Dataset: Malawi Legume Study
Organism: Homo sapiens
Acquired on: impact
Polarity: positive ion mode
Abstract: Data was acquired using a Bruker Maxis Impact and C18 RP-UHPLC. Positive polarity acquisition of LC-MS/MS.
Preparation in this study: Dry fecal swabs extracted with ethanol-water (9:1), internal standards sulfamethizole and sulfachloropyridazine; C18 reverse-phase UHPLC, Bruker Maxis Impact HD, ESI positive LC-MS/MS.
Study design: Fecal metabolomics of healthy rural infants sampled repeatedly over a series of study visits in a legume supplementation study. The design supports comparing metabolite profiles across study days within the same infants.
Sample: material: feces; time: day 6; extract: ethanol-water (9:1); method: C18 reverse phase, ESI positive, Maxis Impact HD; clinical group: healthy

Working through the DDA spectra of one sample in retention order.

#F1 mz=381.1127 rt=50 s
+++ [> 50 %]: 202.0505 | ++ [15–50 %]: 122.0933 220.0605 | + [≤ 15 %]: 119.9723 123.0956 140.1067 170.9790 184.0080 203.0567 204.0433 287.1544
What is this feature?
The ion is C12H26N2NaO6S2+. Class: Organic sulfuric acids and derivatives.
Annotated peaks: 220.0605 C6H15NNaO4S+ | 140.1067 C8H14NO+ | 122.0933 C6H13NNa+

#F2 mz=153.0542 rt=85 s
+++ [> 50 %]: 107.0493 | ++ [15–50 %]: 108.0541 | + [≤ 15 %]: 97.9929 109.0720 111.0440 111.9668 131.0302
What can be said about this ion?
Likely formula C8H8O3 ([M+H]+, ion C8H9O3+).
Annotated peaks: 111.0440 C6H7O2+ (loss of C2H2O) | 107.0493 C7H7O+ (loss of CH2O2)
Chance of each structure for C8H8O3 [M+H]+: Phenoxyacetic acid, O=C(O)COc1ccccc1 0.07 | 4-hydroxyphenylacetic acid, O=C(O)Cc1ccc(O)cc1 0.05 | Mandelic acid, O=C(O)C(O)c1ccccc1 0.03 | other 0.85

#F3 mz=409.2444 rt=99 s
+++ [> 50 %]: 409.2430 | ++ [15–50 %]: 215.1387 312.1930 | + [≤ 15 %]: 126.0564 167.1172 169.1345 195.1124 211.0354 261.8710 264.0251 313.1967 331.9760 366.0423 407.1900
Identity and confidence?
Likely formula C20H32N4O5 ([M+H]+, ion C20H33N4O5+). Class: Polypeptides.
Annotated peaks: 409.2430 precursor | 215.1387 C10H19N2O3+ | 211.0354 C8H7N2O5+ | 195.1124 C10H15N2O2+ | 169.1345 C9H17N2O+ | 167.1172 C9H15N2O+
Chance of each structure for C20H32N4O5 [M+H]+: CC(C)C(NC(=O)C1CCCN1C(=O)C1CCCN1C(=O)C1CCCN1)C(=O)O (in silico) 0.23 | other 0.77

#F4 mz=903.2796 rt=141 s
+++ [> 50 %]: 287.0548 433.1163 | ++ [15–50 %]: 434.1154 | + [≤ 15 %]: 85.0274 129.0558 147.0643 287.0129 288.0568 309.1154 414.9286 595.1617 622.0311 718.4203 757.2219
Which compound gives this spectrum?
Likely formula C39H50O24 ([M+H]+, ion C39H51O24+). Class: Flavonoids.
Annotated peaks: 757.2219 C33H41O20+ | 595.1617 C27H31O15+ | 434.1154 C28H18O5+• | 433.1163 C14H25O15+ | 287.0548 C15H11O6+ | 147.0643 C6H11O4+ | 85.0274 C4H5O2+
Chance of each structure for C39H50O24 [M+H]+: CC1OC(Oc2c(-c3ccc(O)cc3)oc3cc(OC4OC(C)C(O)C(O)C4OC4OC(CO)C(O)C(O)C4OC4OC(CO)C(O)C(O)C4O)cc(O)c3c2=O)C(O)C(O)C1O 0.14 | CC1OC(OCC2OC(Oc3c(-c4ccc(O)cc4)oc4cc(OC5OC(C)C(O)C(O)C5O)cc(O)c4c3=O)C(OC3OC(CO)C(O)C(O)C3O)C(O)C2O)C(O)C(O)C1O 0.08 | CC1OC(Oc2cc(O)c3c(=O)c(OC4OC(CO)C(O)C(O)C4OC4OC(C)C(O)C(OC5OC(CO)C(O)C(O)C5O)C4O)c(-c4ccc(O)cc4)oc3c2)C(O)C(O)C1O (in silico) 0.07 | other 0.71

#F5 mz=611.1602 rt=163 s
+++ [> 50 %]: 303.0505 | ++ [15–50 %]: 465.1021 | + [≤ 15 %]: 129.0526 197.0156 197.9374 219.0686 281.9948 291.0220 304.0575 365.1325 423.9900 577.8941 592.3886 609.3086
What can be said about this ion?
The ion is C27H31O16+. Class: Flavonoids.
Annotated peaks: 465.1021 C21H21O12+ | 304.0575 C15H12O7+• | 303.0505 C15H11O7+
